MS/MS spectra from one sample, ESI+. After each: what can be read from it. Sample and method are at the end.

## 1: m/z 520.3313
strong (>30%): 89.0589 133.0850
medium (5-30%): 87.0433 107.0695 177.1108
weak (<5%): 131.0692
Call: C22H46O12, seen as [M+NH4]+. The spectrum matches undecaethylene glycol, OCCOCCOCCOCCOCCOCCOCCOCCOCCOCCOCCO (MSI level 2). Isomers are not excluded. Class: Organic oxygen compounds > Organooxygen compounds. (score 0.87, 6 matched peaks). RT = 3.8 min.
Peaks:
177.1108 = C8H17O4+ (*CCOCCOCCOCCO)
133.0850 = C6H13O3+ (*CCOCCOCCO)
131.0692 = C6H11O3+
89.0589 = C4H9O2+ (*CCOCCO)
87.0433 = C4H7O2+

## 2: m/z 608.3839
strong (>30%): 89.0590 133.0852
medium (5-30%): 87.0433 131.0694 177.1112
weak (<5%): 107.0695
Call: Level 3: C26H54O14 | [M+NH4]+ | HO-PEG13-OH or isomer | OCCOCCOCCOCCOCCOCCOCCOCCOCCOCCOCCOCCOCCO. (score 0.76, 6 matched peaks). RT = 4.2 min.
Peaks:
177.1112 = C8H17O4+
133.0852 = C6H13O3+
89.0590 = C4H9O2+
87.0433 = C4H7O2+

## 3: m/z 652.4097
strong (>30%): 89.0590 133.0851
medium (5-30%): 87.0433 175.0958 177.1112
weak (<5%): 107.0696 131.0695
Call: [M+NH4]+ of C28H58O15. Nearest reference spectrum HO-PEG14-OH, C(COCCOCCOCCOCCOCCOCCOCCOCCOCCOCCOCCO)OCCOCCO; the fit is partial, so an isomer is as likely. RT = 4.3 min.
Peaks:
177.1112 = C8H17O4+
175.0958 = C8H15O4+
133.0851 = C6H13O3+
131.0695 = C6H11O3+
89.0590 = C4H9O2+
87.0433 = C4H7O2+

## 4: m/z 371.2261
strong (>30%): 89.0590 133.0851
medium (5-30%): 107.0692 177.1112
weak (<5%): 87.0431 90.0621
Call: The ion is C16H35O9+. Likely class: Organooxygen compounds. RT = 3.2 min.
Peaks:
177.1112 = C8H17O4+
133.0851 = C6H13O3+
107.0692 = C4H11O3+
89.0590 = C4H9O2+

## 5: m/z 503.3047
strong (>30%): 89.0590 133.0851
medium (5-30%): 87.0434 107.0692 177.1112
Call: [M+H]+ of undecaethylene glycol (C22H46O12); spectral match. OCCOCCOCCOCCOCCOCCOCCOCCOCCOCCOCCO. Class: Organic oxygen compounds / Organooxygen compounds. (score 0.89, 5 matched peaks). RT = 3.8 min.
Peaks:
177.1112 = C8H17O4+ (*CCOCCOCCOCCO)
133.0851 = C6H13O3+ (*CCOCCOCCO)
107.0692 = C4H11O3+ (*OCCOCCO)
89.0590 = C4H9O2+ (*CCOCCO)
87.0434 = C4H7O2+

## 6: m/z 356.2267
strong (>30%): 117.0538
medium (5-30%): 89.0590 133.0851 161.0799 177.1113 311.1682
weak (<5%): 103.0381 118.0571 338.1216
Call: Likely formula C15H30O8 ([M+NH4]+, ion C15H34NO8+). RT = 3.4 min.
Ranked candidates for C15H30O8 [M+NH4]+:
CCOCCOCCOCCOCCOCCOCC(=O)OC: 30%
CCOC(=O)CCOCCOCCOCCOCCOCCO: 4%
none of these: 66%
Peaks:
311.1682 = C13H27O8+ (C2H7N lost)
177.1113 = C8H17O4+
161.0799 = C7H13O4+
133.0851 = C6H13O3+
117.0538 = C5H9O3+
89.0590 = C4H9O2+

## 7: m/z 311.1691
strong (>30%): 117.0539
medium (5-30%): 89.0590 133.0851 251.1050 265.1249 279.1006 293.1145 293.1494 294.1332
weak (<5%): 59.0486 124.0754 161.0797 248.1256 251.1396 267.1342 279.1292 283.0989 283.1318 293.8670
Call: Likely formula C13H26O8 ([M+H]+, ion C13H27O8+). RT = 3.4 min.
Ranked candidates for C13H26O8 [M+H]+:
COC(=O)COCCOCCOCCOCCOCCO: 38%
none of these: 62%
Peaks:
161.0797 = C7H13O4+
133.0851 = C6H13O3+
117.0539 = C5H9O3+
89.0590 = C4H9O2+
59.0486 = C3H7O+

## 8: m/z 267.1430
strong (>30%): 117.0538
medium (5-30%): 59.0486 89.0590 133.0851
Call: Likely formula C11H22O7 ([M+H]+, ion C11H23O7+). Likely class: Carboxylic acids and derivatives. RT = 3.0 min.
Ranked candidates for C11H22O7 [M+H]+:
COC(=O)COCCOCCOCCOCCO: 37%
none of these: 63%
Peaks:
133.0851 = C6H13O3+
117.0538 = C5H9O3+
89.0590 = C4H9O2+
59.0486 = C3H7O+

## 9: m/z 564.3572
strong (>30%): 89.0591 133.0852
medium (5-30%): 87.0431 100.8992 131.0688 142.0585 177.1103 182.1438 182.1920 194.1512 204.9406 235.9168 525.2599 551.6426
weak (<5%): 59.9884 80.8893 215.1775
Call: dodecaethylene glycol, OCCOCCOCCOCCOCCOCCOCCOCCOCCOCCOCCOCCO; C24H50O13, [M+NH4]+. No standard was run. Likely class: Organooxygen compounds. RT = 4.0 min.
Ranked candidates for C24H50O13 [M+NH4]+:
dodecaethylene glycol, OCCOCCOCCOCCOCCOCCOCCOCCOCCOCCOCCOCCO: 94%
none of these: 6%
Peaks:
215.1775 = C16H23+
177.1103 = C8H17O4+ (*CCOCCOCCOCCO)
133.0852 = C6H13O3+ (*CCOCCOCCO)
131.0688 = C6H11O3+
89.0591 = C4H9O2+ (*CCOCCO)
87.0431 = C4H7O2+

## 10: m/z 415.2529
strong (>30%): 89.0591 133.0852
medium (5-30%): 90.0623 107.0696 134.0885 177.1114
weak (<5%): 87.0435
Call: [M+H]+ of C18H38O10. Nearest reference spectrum Nonaethylene glycol, C(O)COCCOCCOCCOCCOCCOCCOCCOCCO; the fit is partial, so an isomer is as likely. Compound class: Organic oxygen compounds / Organooxygen compounds. RT = 3.4 min.
Peaks:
177.1114 = C8H17O4+
133.0852 = C6H13O3+
107.0696 = C4H11O3+
89.0591 = C4H9O2+
87.0435 = C4H7O2+

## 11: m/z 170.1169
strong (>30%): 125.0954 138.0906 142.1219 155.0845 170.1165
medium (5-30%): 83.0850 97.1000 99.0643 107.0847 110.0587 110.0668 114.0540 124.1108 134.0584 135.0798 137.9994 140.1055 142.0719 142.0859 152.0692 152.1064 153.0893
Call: The ion is C9H16NO2+. May be an in-source fragment. RT = 4.9 min.
Peaks:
170.1165 = precursor
153.0893 = C9H13O2+ (NH3 lost)
152.1064 = C9H14NO+ (H2O lost)
142.1219 = C8H16NO+ (CO lost)
142.0859 = C7H12NO2+ (C2H4 lost)
140.1055 = C8H14NO+ (CH2O lost)
138.0906 = C8H12NO+ (CH4O lost)
135.0798 = C9H11O+ (H2O + NH3 lost)
125.0954 = C8H13O+ (CH3NO lost)
124.1108 = C8H14N+ (CH2O2 lost)
114.0540 = C5H8NO2+ (C4H8 lost)
110.0587 = C6H8NO+ (C3H8O lost)
107.0847 = C8H11+ (CH5NO2 lost)
97.1000 = C7H13+ (C2H3NO2 lost)
83.0850 = C6H11+ (C3H5NO2 lost)

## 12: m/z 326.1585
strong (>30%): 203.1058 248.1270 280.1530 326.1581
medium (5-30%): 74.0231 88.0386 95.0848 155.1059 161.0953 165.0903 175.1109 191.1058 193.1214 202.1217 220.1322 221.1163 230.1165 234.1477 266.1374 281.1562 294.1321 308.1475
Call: Level 3: related to the [M+H]+ ion of 3-Pyrrolidineacetic acid, 2-carboxy-4-[(1Z,3E,5R)-5-carboxy-1-methyl-1,3-hexadien-1-yl]-, (2S,3S,4S)-, CC(=CC=CC(C)C(=O)O)C1CNC(C(=O)O)C1CC(=O)O, with +CH2 (+14.0157 Da). (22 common, 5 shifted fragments) Likely C16H23NO6, observed as [M+H]+. The formula is firmer than the structure. RT = 3.8 min.
Peaks:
326.1581 = precursor
308.1475 = C16H22NO5+ (H2O lost)
294.1321 = C15H20NO5+ (CH4O lost)
280.1530 = C15H22NO4+ (CH2O2 lost)
266.1374 = C14H20NO4+ (C2H4O2 lost)
248.1270 = C14H18NO3+ (C2H6O3 lost)
234.1477 = C14H20NO2+ (C2H4O4 lost)
230.1165 = C14H16NO2+ (C2H8O4 lost)
221.1163 = C13H17O3+
220.1322 = C13H18NO2+
203.1058 = C13H15O2+
202.1217 = C13H16NO+
193.1214 = C12H17O2+
191.1058 = C12H15O2+
175.1109 = C12H15O+
165.0903 = C10H13O2+
161.0953 = C11H13O+
155.1059 = C9H15O2+
95.0848 = C7H11+
88.0386 = C3H6NO2+

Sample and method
Source given for the study: environmental samples
Instrument: LTQ Orbitrap Elite
Run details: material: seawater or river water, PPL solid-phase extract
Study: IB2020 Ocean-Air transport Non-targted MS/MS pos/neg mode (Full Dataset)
